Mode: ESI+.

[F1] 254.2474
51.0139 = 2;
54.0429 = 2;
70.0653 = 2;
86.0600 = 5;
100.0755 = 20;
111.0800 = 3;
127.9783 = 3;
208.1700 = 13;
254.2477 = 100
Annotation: Fragments: 111.0800 C7H11O+, 100.0755 C5H10NO+, 86.0600 C4H8NO+, 70.0653 C4H8N+. Ion formula C16H32NO+; adduct and structure open. Retention time: 309 s.
Possible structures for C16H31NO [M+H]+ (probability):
- 1-Dodecyl-2-pyrrolidinone, CCCCCCCCCCCCN1CCCC1=O: 14%
- none of these: 86%

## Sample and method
Sample origin: Mus musculus
Mass spectrometer: Q Exactive
Preparation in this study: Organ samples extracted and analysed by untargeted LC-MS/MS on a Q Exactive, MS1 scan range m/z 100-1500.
Sex: female
Material: lung
Study: ABX 3D Mouse Plates 22-28
